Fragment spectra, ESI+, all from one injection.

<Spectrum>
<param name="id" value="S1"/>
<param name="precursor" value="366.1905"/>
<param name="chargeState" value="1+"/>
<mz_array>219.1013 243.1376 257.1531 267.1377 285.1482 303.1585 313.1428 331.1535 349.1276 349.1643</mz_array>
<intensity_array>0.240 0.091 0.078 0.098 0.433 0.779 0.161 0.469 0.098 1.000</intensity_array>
<ann>"C13H15O3+ loss of C6H13NO3" "C16H19O2+ loss of C3H9NO4" "C17H21O2+ loss of C2H7NO4" "C18H19O2+ loss of CH9NO4" "C18H21O3+ loss of CH7NO3" "" "" "C19H23O5+ loss of H2O + NH3" "" "C19H25O6+ loss of NH3"</ann>
</Spectrum>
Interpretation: Likely formula C19H24O6 ([M+NH4]+, ion C19H28NO6+). (p = 0.96). RT = 6.1 min

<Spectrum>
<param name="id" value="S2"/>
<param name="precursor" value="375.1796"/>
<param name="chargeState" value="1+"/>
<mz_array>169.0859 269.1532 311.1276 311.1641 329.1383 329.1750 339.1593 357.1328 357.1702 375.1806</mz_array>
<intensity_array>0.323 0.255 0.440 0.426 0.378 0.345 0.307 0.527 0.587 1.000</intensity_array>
<ann>"C9H13O3+" "C18H21O2+ loss of C3H6O4" "C19H19O4+ loss of C2H8O2" "C20H23O3+ loss of CH2O2 + H2O" "C19H21O5+ loss of C2H6O" "C20H25O4+ loss of CH2O2" "C21H23O4+ loss of 2 H2O" "" "C21H25O5+ loss of H2O" "precursor"</ann>
</Spectrum>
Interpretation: Ion formula C21H27O6+; adduct and structure open. (p = 1.00). RT = 6.2 min

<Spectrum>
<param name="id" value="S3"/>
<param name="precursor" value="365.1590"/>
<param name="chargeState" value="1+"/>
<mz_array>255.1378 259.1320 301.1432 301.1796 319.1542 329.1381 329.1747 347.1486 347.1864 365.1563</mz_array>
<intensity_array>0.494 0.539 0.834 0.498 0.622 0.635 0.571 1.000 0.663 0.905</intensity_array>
<ann>"C17H19O2+ loss of C2H6O5" "" "C18H21O4+ loss of CH2O2 + H2O" "" "C18H23O5+ loss of CH2O2" "C19H21O5+ loss of 2 H2O" "" "C19H23O6+ loss of H2O" "" "precursor"</ann>
</Spectrum>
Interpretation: Ion formula C19H25O7+; adduct and structure open. (p = 1.00). RT = 6.2 min

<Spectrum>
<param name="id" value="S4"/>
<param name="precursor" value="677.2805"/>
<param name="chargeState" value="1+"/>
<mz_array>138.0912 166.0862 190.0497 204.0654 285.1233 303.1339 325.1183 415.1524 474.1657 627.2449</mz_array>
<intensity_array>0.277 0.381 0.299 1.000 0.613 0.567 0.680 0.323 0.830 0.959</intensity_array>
<ann>"C8H12NO+" "C9H12NO2+" "C10H8NO3+" "C11H10NO3+" "C16H17N2O3+" "C16H19N2O4+" "C18H17N2O4+" "C24H21N3O4+•" "C26H24N3O6+" "C34H35N4O8+ loss of CH6O2"</ann>
</Spectrum>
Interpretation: Likely formula C35H40N4O10 ([M+H]+, ion C35H41N4O10+). Class: Tetrapyrroles and derivatives. (p = 0.99). RT = 6.2 min

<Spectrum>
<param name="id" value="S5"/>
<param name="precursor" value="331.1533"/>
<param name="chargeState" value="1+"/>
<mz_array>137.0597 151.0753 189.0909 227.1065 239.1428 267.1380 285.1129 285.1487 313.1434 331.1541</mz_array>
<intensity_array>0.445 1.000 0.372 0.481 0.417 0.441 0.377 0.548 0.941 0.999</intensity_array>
<ann>"C8H9O2+ loss of C11H14O3" "C9H11O2+ loss of C10H12O3" "C12H13O2+ loss of C7H10O3" "C15H15O2+ loss of C4H8O3" "C17H19O+ loss of C2H4O4" "C18H19O2+ loss of CH2O2 + H2O" "C17H17O4+ loss of C2H6O" "C18H21O3+ loss of CH2O2" "C19H21O4+ loss of H2O" "precursor"</ann>
</Spectrum>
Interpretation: Ion formula C19H23O5+; adduct and structure open. (p = 1.00). RT = 6.2 min

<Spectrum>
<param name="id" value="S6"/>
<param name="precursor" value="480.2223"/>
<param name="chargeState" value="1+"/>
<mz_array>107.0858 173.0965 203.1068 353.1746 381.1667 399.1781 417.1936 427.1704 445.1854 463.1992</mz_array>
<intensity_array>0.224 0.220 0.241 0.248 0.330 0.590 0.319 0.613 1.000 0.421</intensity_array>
<ann>"C8H11+" "C12H13O+" "C13H15O2+" "C22H25O4+ loss of C2H9NO5" "" "" "" "" "C24H29O8+ loss of H2O + NH3" ""</ann>
</Spectrum>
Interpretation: Ion formula C24H34NO9+; adduct and structure open. (p = 0.99). RT = 6.4 min

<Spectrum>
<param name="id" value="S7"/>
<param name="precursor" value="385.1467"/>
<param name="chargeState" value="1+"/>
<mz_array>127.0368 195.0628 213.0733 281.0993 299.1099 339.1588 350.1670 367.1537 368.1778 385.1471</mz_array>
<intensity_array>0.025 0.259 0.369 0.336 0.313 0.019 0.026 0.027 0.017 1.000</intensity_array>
<ann>"C4H8NaO3+" "C8H12NaO4+ loss of C8H14O5" "C8H14NaO5+ loss of C8H12O4" "C12H18NaO6+ loss of C4H8O3" "C12H20NaO7+ loss of C4H6O2" "" "" "" "" "precursor"</ann>
</Spectrum>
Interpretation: Likely formula C16H26O9 ([M+Na]+, ion C16H26NaO9+). (p = 0.97). RT = 6.5 min.
Possible structures for C16H26O9 [M+Na]+ (probability): 46% CC(O)CC(=O)OC(C)CC(=O)OC(C)CC(=O)OC(C)CC(=O)O; 4% CCC(O)C(=O)OC(CC)C(=O)OC(CC)C(=O)OC(CC)C(=O)O; 50% not listed

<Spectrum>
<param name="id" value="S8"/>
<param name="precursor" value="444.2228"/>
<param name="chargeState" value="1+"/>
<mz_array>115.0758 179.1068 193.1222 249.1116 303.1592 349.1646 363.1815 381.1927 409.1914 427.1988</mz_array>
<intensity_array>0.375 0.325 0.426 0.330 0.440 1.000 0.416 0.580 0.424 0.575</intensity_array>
<ann>"C6H11O2+" "C11H15O2+" "C12H17O2+" "C14H17O4+ loss of C7H17NO5" "C18H23O4+ loss of C3H11NO5" "C19H25O6+ loss of C2H9NO3" "C20H27O6+ loss of CH7NO3" "C20H29O7+ loss of CH5NO2" "" ""</ann>
</Spectrum>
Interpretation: Likely formula C21H30O9 ([M+NH4]+, ion C21H34NO9+). (p = 0.97). RT = 6.5 min

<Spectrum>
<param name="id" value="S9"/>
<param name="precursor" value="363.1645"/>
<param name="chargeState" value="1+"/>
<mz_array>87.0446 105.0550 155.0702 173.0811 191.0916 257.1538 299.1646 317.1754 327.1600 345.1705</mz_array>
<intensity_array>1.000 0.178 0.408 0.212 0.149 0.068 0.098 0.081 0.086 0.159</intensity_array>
<ann>"C4H7O2+" "C4H9O3+" "C8H11O3+" "C8H13O4+ loss of C8H14O5" "C8H15O5+ loss of C8H12O4" "" "" "" "" ""</ann>
</Spectrum>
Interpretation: Likely formula C16H26O9 ([M+H]+, ion C16H27O9+). (p = 0.97). RT = 6.5 min.
Possible structures for C16H26O9 [M+H]+ (probability): 50% CC(O)CC(=O)OC(C)CC(=O)OC(C)CC(=O)OC(C)CC(=O)O; 50% not listed

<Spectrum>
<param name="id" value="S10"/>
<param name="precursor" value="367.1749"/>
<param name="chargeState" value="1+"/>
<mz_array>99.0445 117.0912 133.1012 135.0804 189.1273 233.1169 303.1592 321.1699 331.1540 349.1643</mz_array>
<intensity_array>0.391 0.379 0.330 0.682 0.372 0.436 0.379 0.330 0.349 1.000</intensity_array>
<ann>"C5H7O2+" "C6H13O2+" "C10H13+" "" "C13H17O+ loss of C6H10O6" "C14H17O3+ loss of C5H10O4" "C18H23O4+ loss of CH2O2 + H2O" "C18H25O5+ loss of CH2O2" "C19H23O5+ loss of 2 H2O" "C19H25O6+ loss of H2O"</ann>
</Spectrum>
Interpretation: Likely formula C19H26O7 ([M+H]+, ion C19H27O7+). (p = 0.96). RT = 6.5 min

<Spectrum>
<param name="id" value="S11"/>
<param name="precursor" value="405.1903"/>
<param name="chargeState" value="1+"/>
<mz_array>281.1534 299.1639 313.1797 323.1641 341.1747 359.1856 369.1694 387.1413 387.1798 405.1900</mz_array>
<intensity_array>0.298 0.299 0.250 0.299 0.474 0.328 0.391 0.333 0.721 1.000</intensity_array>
<ann>"C19H21O2+ loss of C3H8O5" "C19H23O3+ loss of C3H6O4" "C20H25O3+ loss of C2H4O4" "C21H23O3+ loss of CH6O4" "C21H25O4+ loss of CH2O2 + H2O" "C21H27O5+ loss of CH2O2" "C22H25O5+ loss of 2 H2O" "" "C22H27O6+ loss of H2O" "precursor"</ann>
</Spectrum>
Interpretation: Likely formula C22H28O7 ([M+H]+, ion C22H29O7+). Class: Prenol lipids. (p = 0.84). RT = 6.6 min

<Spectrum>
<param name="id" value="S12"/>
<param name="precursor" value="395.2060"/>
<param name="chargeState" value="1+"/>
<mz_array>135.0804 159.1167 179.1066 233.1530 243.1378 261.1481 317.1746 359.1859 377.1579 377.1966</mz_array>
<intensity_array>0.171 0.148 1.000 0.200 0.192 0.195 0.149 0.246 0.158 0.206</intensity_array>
<ann>"" "C12H15+" "C11H15O2+" "" "C16H19O2+ loss of C5H12O5" "C16H21O3+ loss of C5H10O4" "C19H25O4+ loss of C2H6O3" "C21H27O5+ loss of 2 H2O" "" "C21H29O6+ loss of H2O"</ann>
</Spectrum>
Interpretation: Likely formula C21H30O7 ([M+H]+, ion C21H31O7+). (p = 0.91). RT = 6.6 min

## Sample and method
Source given for the study: environmental samples
Acquired on: Q Exactive
Preparation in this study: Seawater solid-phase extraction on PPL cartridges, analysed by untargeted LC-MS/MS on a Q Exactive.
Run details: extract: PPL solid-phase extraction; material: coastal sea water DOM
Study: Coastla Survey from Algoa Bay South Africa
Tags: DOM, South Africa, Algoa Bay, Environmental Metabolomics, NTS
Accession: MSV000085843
